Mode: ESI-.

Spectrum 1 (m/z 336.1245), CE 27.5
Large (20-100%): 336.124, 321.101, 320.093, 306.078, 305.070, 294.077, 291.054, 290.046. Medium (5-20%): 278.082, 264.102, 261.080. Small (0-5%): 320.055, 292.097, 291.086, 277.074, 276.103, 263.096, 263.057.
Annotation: Peaks explained: 320.093 C19H14NO4-, 306.078 C18H12NO4-, 294.077 C17H12NO4-. Ion C20H18NO4-, likely [M-H]- of C20H19NO4; structure open.

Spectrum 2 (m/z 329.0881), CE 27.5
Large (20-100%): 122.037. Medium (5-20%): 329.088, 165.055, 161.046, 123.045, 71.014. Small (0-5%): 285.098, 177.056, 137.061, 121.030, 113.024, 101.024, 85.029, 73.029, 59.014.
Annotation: Ion C14H17O9-, likely [M-H]- of C14H18O9; structure open. Likely class: Organooxygen compounds.

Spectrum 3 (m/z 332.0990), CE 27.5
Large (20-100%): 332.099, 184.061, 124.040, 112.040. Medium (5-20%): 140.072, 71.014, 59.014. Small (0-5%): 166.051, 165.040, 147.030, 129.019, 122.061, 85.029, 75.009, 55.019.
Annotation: Ion C13H18NO9-, likely [M-H]- of C13H19NO9; structure open.

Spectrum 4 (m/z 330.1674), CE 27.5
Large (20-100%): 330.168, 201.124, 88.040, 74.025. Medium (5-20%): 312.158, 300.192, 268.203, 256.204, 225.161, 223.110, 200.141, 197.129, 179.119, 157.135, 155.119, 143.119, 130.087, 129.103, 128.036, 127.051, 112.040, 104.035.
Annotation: Ion C14H24N3O6-, likely [M-H]- of C14H25N3O6; structure open.

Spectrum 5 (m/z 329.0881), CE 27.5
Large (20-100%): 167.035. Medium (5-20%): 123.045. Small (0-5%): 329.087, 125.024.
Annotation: Assigned ions: 167.035 C8H7O4-, 123.045 C7H7O2-. Ion C14H17O9-, likely [M-H]- of C14H18O9; structure open.
Candidates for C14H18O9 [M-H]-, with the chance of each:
- Myrciaphenone A, CC(=O)c1c(O)cc(O)cc1OC1OC(CO)C(O)C(O)C1O (0.16)
- Phloracetophenone 4'-O-glucoside, CC(=O)c1c(O)cc(OC2OC(CO)C(O)C(O)C2O)cc1O (0.05)
- other (0.79)

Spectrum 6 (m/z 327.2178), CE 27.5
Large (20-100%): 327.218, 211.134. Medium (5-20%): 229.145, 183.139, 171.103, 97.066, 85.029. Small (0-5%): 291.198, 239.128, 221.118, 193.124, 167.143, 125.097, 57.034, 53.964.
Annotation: Fragments: 229.145 C12H21O4-, 211.134 C12H19O3-, 171.103 C9H15O3-. FA 18:2;O3, C18H32O5, [M-H]- (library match). Class: fatty acid.

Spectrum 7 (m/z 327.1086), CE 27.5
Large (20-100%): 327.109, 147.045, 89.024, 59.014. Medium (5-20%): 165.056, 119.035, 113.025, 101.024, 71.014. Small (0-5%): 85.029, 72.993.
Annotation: Main product ions: 147.045 C9H7O2-, 59.014 C2H3O2-. Ion C15H19O8-, likely [M-H]- of C15H20O8; structure open.
Candidates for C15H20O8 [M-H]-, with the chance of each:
- O=C(O)C(Cc1ccccc1)OC1OC(CO)C(O)C(O)C1O (in silico) (0.22)
- other (0.78)

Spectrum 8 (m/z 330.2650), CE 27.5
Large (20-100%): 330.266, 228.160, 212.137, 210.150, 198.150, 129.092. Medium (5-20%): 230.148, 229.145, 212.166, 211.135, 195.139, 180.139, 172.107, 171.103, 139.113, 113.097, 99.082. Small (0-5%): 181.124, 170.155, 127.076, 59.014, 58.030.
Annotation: Assigned ions: 228.160 C12H22NO3-, 198.150 C11H20NO2-, 171.103 C9H15O3-, 129.092 C7H13O2-, 113.097 C7H13O-, 99.082 C6H11O-. Ion C18H36NO4-, likely [M-H]- of C18H37NO4; structure open.

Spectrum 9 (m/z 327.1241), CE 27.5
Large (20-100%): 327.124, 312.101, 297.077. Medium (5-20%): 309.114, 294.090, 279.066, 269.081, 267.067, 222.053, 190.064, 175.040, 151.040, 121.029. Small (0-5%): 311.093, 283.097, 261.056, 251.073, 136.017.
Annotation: Peaks explained: 309.114 C19H17O4-, 297.077 C17H13O5-, 279.066 C17H11O4-, 269.081 C16H13O4-, 175.040 C10H7O3-, 121.029 C7H5O2-. Ion C19H19O5-, likely [M-H]- of C19H20O5; structure open.

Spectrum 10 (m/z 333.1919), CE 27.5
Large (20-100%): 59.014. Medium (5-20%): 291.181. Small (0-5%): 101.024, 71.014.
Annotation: Main product ions: 291.181 C14H27O6-, 101.024 C4H5O3-, 71.014 C3H3O2-, 59.014 C2H3O2-. Ion C16H29O7-, likely [M-H]- of C16H30O7; structure open. Likely class: Fatty Acyls.

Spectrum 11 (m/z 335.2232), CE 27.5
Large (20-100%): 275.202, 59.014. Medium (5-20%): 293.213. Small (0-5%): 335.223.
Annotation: Fragments: 275.202 C18H27O2-, 59.014 C2H3O2-. Ion formula C20H31O4-; adduct and structure open.

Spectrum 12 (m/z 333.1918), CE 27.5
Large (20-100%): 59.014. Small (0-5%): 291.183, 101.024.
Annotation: Ion C16H29O7-, likely [M-H]- of C16H30O7; structure open. Likely class: Fatty Acyls.

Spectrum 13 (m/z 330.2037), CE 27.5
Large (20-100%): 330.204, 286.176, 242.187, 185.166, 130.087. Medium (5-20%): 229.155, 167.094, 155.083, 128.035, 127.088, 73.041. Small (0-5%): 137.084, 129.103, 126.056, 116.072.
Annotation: Assigned ions: 242.187 C12H24N3O2-, 185.166 C10H21N2O-, 130.087 C6H12NO2-. Ion C15H28N3O5-, likely [M-H]- of C15H29N3O5; structure open.

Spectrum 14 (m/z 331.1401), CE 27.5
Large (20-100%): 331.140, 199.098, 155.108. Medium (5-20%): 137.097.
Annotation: Ion C15H23O8-, likely [M-H]- of C15H24O8; structure open.

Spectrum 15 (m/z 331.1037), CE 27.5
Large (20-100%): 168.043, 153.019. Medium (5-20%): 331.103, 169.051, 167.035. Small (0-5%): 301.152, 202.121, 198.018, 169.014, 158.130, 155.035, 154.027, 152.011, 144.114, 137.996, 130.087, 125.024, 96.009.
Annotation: Assigned ions: 167.035 C8H7O4-, 153.019 C7H5O4-. Ion formula C14H19O9-; adduct and structure open. Likely class: Organooxygen compounds.

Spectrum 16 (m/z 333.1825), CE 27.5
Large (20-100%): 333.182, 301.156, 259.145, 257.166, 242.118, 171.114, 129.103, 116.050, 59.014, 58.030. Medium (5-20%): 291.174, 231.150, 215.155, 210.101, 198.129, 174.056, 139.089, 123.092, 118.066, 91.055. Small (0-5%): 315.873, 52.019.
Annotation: Fragments: 301.156 C17H21N2O3-, 257.166 C16H21N2O-, 242.118 C15H16NO2-, 116.050 C8H6N-, 59.014 C2H3O2-, 58.030 C2H4NO-. Ion formula C18H25N2O4-; adduct and structure open. Likely class: Carboxylic acids and derivatives.

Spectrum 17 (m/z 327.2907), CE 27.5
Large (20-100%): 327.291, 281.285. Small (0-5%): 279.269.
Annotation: Ion formula C20H39O3-; adduct and structure open.

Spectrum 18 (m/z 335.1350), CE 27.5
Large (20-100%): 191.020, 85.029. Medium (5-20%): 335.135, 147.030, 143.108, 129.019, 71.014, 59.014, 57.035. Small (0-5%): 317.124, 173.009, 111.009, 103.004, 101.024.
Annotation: Fragments: 191.020 C6H7O7-, 147.030 C5H7O5-, 129.019 C5H5O4-, 85.029 C4H5O2-, 59.014 C2H3O2-, 57.035 C3H5O-. Ion C14H23O9-, likely [M-H]- of C14H24O9; structure open.

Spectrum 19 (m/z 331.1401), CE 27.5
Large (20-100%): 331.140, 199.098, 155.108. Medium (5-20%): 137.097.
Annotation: Main product ions: 199.098 C10H15O4-, 155.108 C9H15O2-, 137.097 C9H13O-. Ion C15H23O8-, likely [M-H]- of C15H24O8; structure open.

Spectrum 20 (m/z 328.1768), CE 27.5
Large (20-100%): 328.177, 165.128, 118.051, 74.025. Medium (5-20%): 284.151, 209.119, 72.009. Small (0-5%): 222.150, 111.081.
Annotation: Fragments: 284.151 C14H22NO5-, 165.128 C11H17O-, 118.051 C4H8NO3-, 74.025 C2H4NO2-. Ion C16H26NO6-, likely [M-H]- of C16H27NO6; structure open.

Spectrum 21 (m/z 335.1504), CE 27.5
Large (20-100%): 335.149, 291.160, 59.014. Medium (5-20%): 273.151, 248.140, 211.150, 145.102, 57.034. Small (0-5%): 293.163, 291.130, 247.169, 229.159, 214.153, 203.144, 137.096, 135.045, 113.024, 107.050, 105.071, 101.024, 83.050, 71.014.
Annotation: Fragments: 291.160 C17H23O4-, 59.014 C2H3O2-, 57.034 C3H5O-. Ion C18H23O6-, likely [M-H]- of C18H24O6; structure open.

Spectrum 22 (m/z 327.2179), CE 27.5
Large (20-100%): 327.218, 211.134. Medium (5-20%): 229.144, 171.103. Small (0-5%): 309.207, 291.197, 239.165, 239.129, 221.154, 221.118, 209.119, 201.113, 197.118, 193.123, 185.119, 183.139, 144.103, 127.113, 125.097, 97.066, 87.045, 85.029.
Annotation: Peaks explained: 229.144 C12H21O4-, 211.134 C12H19O3-. FA 18:2;O3, C18H32O5, [M-H]- (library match). Compound class: fatty acid.

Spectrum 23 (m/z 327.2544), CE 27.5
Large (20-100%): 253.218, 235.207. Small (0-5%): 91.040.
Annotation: Fragment formulas: 253.218 C16H29O2-, 235.207 C16H27O-, 91.040 C3H7O3-. Ion formula C19H35O4-; adduct and structure open. Likely class: Glycerolipids.

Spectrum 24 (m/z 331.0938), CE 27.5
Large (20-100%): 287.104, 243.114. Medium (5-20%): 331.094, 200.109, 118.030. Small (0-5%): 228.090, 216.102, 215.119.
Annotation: Fragments: 287.104 C15H15N2O4-, 243.114 C14H15N2O2-. Ion C16H15N2O6-, likely [M-H]- of C16H16N2O6; structure open.

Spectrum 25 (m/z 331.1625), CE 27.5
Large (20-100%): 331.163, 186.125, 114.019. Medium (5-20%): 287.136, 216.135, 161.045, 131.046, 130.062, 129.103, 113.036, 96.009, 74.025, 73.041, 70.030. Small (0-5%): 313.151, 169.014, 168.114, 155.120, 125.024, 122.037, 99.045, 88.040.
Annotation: Assigned ions: 186.125 C8H16N3O2-, 114.019 C4H4NO3-, 74.025 C2H4NO2-. Ion C13H23N4O6-, likely [M-H]- of C13H24N4O6; structure open.
Candidates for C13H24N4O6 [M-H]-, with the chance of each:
- Ser-Leu-Asn, CC(C)CC(NC(=O)C(N)CO)C(=O)NC(CC(N)=O)C(=O)O (0.06)
- Ser-Ile-Asn, CCC(C)C(NC(=O)C(N)CO)C(=O)NC(CC(N)=O)C(=O)O (0.06)
- Leu-Ser-Asn, CC(C)CC(N)C(=O)NC(CO)C(=O)NC(CC(N)=O)C(=O)O (0.06)
- Ile-Ser-Asn, CCC(C)C(N)C(=O)NC(CO)C(=O)NC(CC(N)=O)C(=O)O (0.05)
- other (0.77)

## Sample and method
Species named by the depositors: Astragalus membranaceus
Mass spectrometer: Q Exactive
Title: Reference metabolome of Astragalus membranaceus, several tissues, redundant spectra removed
